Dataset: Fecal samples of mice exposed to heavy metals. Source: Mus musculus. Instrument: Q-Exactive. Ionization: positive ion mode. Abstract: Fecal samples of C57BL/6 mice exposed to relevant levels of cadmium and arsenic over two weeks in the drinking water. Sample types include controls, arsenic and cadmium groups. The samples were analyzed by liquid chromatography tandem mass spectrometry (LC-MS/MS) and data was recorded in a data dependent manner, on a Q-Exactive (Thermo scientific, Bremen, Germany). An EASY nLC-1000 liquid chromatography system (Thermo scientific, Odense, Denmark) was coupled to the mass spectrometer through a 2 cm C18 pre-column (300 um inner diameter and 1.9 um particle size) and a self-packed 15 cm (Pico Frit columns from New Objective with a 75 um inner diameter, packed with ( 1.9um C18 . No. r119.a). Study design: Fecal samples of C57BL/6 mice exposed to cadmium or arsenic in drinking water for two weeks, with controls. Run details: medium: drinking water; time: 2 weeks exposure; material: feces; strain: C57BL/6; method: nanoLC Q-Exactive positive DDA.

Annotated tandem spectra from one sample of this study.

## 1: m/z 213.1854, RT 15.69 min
large [over 25%]	69.071 [C5H9+]	81.071 [C6H9+]	83.086 [C6H11+]	93.071 [C7H9+]	95.086 [C7H11+]	97.102 [C7H13+]	107.086 [C8H11+]	109.102 [C8H13+]	121.102	135.117 [C10H15+ loss of C3H10O2]
ID: C13H25O2+; most likely C13H24O2 as [M+H]+. No structure assigned. Confidence 0.88.

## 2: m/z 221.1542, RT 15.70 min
large [over 25%]	57.071 [C4H9+]	111.081 [C7H11O+]	121.102 [C9H13+]	137.097 [C9H13O+ loss of C5H8O]	161.097 [C11H13O+ loss of C3H8O]	161.133 [C12H17+ loss of C2H4O2]	165.092 [C10H13O2+ loss of C4H8]	175.149 [C13H19+ loss of CH2O2]	193.159 [C13H21O+ loss of CO]	221.154 [precursor]
ID: C14H21O2+; most likely C14H20O2 as [M+H]+. No structure assigned. Confidence 0.77.
Candidates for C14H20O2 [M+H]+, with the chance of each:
  2,6-Di-tert-butyl-1,4-benzoquinone, CC(C)(C)C1=CC(=O)C=C(C(C)(C)C)C1=O 0.28
  3,5-Di-tert-butyl-o-benzoquinone, CC(C)(C)C1=CC(=O)C(=O)C(C(C)(C)C)=C1 0.07
  CC(C)(C)C1=CC(=O)C(C(C)(C)C)=CC1=O 0.05
  other 0.60

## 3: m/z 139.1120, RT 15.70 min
large [over 25%]	69.071 [C5H9+ loss of C4H6O]	83.050 [C5H7O+ loss of C4H8]	93.071 [C7H9+ loss of C2H6O]	95.050 [C6H7O+ loss of C3H8]	95.086 [C7H11+ loss of C2H4O]	97.065 [C6H9O+ loss of C3H6]	121.040	121.065	121.102 [C9H13+ loss of H2O]	139.112 [precursor]
ID: The ion is C9H15O+. Confidence 1.00.

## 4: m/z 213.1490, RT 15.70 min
large [over 25%]	69.071 [C5H9+]	81.071 [C6H9+]	83.086 [C6H11+]	93.071 [C7H9+]	95.086 [C7H11+]	97.102 [C7H13+]	107.086 [C8H11+]	121.102 [C9H13+ loss of C3H8O3]	135.117 [C10H15+ loss of C2H6O3]	177.164
ID: The ion is C12H21O3+. Confidence 1.00.

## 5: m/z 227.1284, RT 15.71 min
large [over 25%]	69.071 [C5H9+]	81.071 [C6H9+]	83.086 [C6H11+]	85.066 [C5H9O+]	95.086 [C7H11+]	97.102 [C7H13+]	109.102 [C8H13+]	121.102 [C9H13+]	135.117 [C10H15+ loss of C2H4O4]	191.180
ID: C12H19O4+; most likely C12H18O4 as [M+H]+. No structure assigned. Confidence 0.91.

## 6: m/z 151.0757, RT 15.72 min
large [over 25%]	81.071 [C6H9+ loss of C3H2O2]	89.060	95.086 [C7H11+ loss of C2O2]	105.071 [C8H9+ loss of CH2O2]	107.086 [C8H11+ loss of CO2]	109.065 [C7H9O+ loss of C2H2O]	109.102	123.081 [C8H11O+ loss of CO]	133.102	151.076 [precursor]
ID: The ion is C9H11O2+. Confidence 1.00.

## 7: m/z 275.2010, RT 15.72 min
large [over 25%]	93.071 [C7H9+]	151.076 [C9H11O2+]
small [up to 25%]	81.071 [C6H9+]	95.086 [C7H11+]	107.086 [C8H11+]	109.102 [C8H13+]	111.045 [C6H7O2+]	121.102 [C9H13+]	123.081 [C8H11O+]	135.117 [C10H15+]
ID: The ion is C18H27O2+. Confidence 1.00.

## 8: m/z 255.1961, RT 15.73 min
large [over 25%]	81.071 [C6H9+]	95.086 [C7H11+]	97.066 [C6H9O+]	99.081 [C6H11O+]	107.086 [C8H11+]	109.102 [C8H13+]	121.102 [C9H13+]	123.081 [C8H11O+]	135.117 [C10H15+]	137.097 [C9H13O+]
ID: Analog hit: 8-hydroxy-8-(3-octyloxiran-2-yl)octanoic acid | CCCCCCCCC1OC1C(O)CCCCCCC(=O)O | [M+H-H2O]+ | delta -42.0470 | -C3H6. That gives C15H27O3+. The formula is firmer than the structure.

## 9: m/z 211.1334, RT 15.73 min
large [over 25%]	95.086 [C7H11+]	105.034 [C7H5O+]	109.102 [C8H13+]	133.102 [C10H13+ loss of C2H6O3]	137.097 [C9H13O+ loss of C3H6O2]	193.159
small [up to 25%]	81.071 [C6H9+]	98.985	123.117 [C9H15+ loss of C3H4O3]	151.112 [C10H15O+ loss of C2H4O2]
ID: The ion is C12H19O3+. Confidence 1.00.

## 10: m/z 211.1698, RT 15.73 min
large [over 25%]	95.086 [C7H11+]	105.034	109.102 [C8H13+]	133.102 [C10H13+ loss of C3H10O2]	137.097 [C9H13O+ loss of C4H10O]	193.159 [C13H21O+ loss of H2O]	211.170 [precursor]
small [up to 25%]	81.071 [C6H9+]	151.112 [C10H15O+ loss of C3H8O]	175.149 [C13H19+ loss of 2 H2O]
ID: C13H23O2+; most likely C13H22O2 as [M+H]+. No structure assigned. Confidence 0.84.

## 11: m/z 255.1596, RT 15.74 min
large [over 25%]	81.071 [C6H9+]	95.086 [C7H11+]	97.066 [C6H9O+]	99.081 [C6H11O+]	109.102 [C8H13+]	121.102 [C9H13+]	123.081 [C8H11O+]	135.117 [C10H15+]	137.096 [C9H13O+]	237.186
ID: The ion is C14H23O4+. Confidence 0.97.

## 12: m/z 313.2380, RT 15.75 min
large [over 25%]	83.086 [C6H11+]	95.086 [C7H11+]	109.102 [C8H13+]	123.117 [C9H15+]
small [up to 25%]	81.071 [C6H9+]	107.086 [C8H11+]	121.102 [C9H13+]	135.117 [C10H15+]	149.133 [C11H17+]	231.211
ID: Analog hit: FA 16:1 | [M+H]+ | delta +58.0055 | +C2H2O2. That gives C18H32O4 ([M+H]+). The link is tentative.

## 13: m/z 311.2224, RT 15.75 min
large [over 25%]	81.071 [C6H9+]	95.086 [C7H11+]	99.081 [C6H11O+]	109.102 [C8H13+]	119.086 [C9H11+]	123.081 [C8H11O+]	133.102 [C10H13+]	195.139 [C12H19O2+]	275.202 [C18H27O2+ loss of 2 H2O]	293.213 [C18H29O3+ loss of H2O]
ID: The ion is C18H31O4+. Class: Fatty Acyls. Confidence 1.00.

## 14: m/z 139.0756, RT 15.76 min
large [over 25%]	69.071 [C5H9+ loss of C3H2O2]	83.050 [C5H7O+ loss of C3H4O]	93.071 [C7H9+ loss of CH2O2]	95.050 [C6H7O+ loss of C2H4O]	97.065 [C6H9O+ loss of C2H2O]	121.029	121.040	121.065 [C8H9O+ loss of H2O]	121.102	139.076 [precursor]
ID: C8H11O2+; most likely C8H10O2 as [M+H]+. No structure assigned. Confidence 0.96.

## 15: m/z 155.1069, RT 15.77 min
large [over 25%]	67.055 [C5H7+ loss of C4H8O2]	81.071 [C6H9+ loss of C3H6O2]	95.086 [C7H11+ loss of C2H4O2]	97.065 [C6H9O+ loss of C3H6O]	109.102 [C8H13+ loss of CH2O2]
small [up to 25%]	93.071 [C7H9+ loss of C2H6O2]	95.050 [C6H7O+ loss of C3H8O]	109.065 [C7H9O+ loss of C2H6O]	137.097 [C9H13O+ loss of H2O]	155.108 [precursor]
ID: C9H15O2+; most likely C9H14O2 as [M+H]+. No structure assigned. Confidence 0.82.
Candidates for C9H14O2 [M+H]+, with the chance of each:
  5-pent-1-enyloxolan-2-one, CCCC=CC1CCC(=O)O1 0.21
  other 0.79

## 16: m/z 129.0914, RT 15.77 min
large [over 25%]	55.055 [C4H7+ loss of C3H6O2]	69.071 [C5H9+ loss of C2H4O2]	83.086 [C6H11+ loss of CH2O2]	111.081 [C7H11O+ loss of H2O]
small [up to 25%]	57.071 [C4H9+ loss of C3H4O2]	59.050 [C3H7O+ loss of C4H6O]	71.050 [C4H7O+ loss of C3H6O]	73.066 [C4H9O+ loss of C3H4O]	111.045	111.117
ID: C7H13O2+; most likely C7H12O2 as [M+H]+. No structure assigned. Confidence 0.91.

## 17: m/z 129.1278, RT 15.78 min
large [over 25%]	55.055 [C4H7+ loss of C4H10O]	69.071 [C5H9+ loss of C3H8O]	83.086 [C6H11+ loss of C2H6O]
small [up to 25%]	57.071 [C4H9+ loss of C4H8O]	71.050 [C4H7O+ loss of C4H10]	73.066 [C4H9O+ loss of C4H8]	83.050	111.045	111.081	111.117 [C8H15+ loss of H2O]
ID: The ion is C8H17O+. Confidence 1.00.

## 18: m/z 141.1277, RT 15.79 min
large [over 25%]	57.071 [C4H9+ loss of C5H8O]	67.055 [C5H7+ loss of C4H10O]	71.086 [C5H11+ loss of C4H6O]	81.071 [C6H9+ loss of C3H8O]	95.050	95.086 [C7H11+ loss of C2H6O]	99.081 [C6H11O+ loss of C3H6]	123.081	123.117 [C9H15+ loss of H2O]
small [up to 25%]	83.086 [C6H11+ loss of C3H6O]
ID: C9H17O+; most likely C9H16O as [M+H]+. No structure assigned. Confidence 0.96.

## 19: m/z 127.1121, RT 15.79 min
large [over 25%]	67.055 [C5H7+ loss of C3H8O]	69.071 [C5H9+ loss of C3H6O]	71.050 [C4H7O+ loss of C4H8]	81.071 [C6H9+ loss of C2H6O]	85.066 [C5H9O+ loss of C3H6]	109.065	109.102 [C8H13+ loss of H2O]
small [up to 25%]	57.071 [C4H9+ loss of C4H6O]	79.055 [C6H7+ loss of C2H8O]	81.034
ID: C8H15O+; most likely C8H14O as [M+H]+. No structure assigned. Confidence 0.95.

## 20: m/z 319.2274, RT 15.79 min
large [over 25%]	81.071 [C6H9+]	95.086 [C7H11+]	107.086 [C8H11+]	109.102 [C8H13+]	121.102 [C9H13+]	133.101 [C10H13+]	165.092 [C10H13O2+]	255.213 [C19H27+ loss of CH2O2 + H2O]	273.187 [C18H25O2+ loss of C2H6O]	301.218 [C20H29O2+ loss of H2O]
ID: C20H31O3+; most likely C20H30O3 as [M+H]+. No structure assigned. Confidence 0.76.
Candidates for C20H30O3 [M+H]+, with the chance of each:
  Steviol, C=C1CC23CCC4C(C)(C(=O)O)CCCC4(C)C2CCC1(O)C3 0.11
  other 0.89
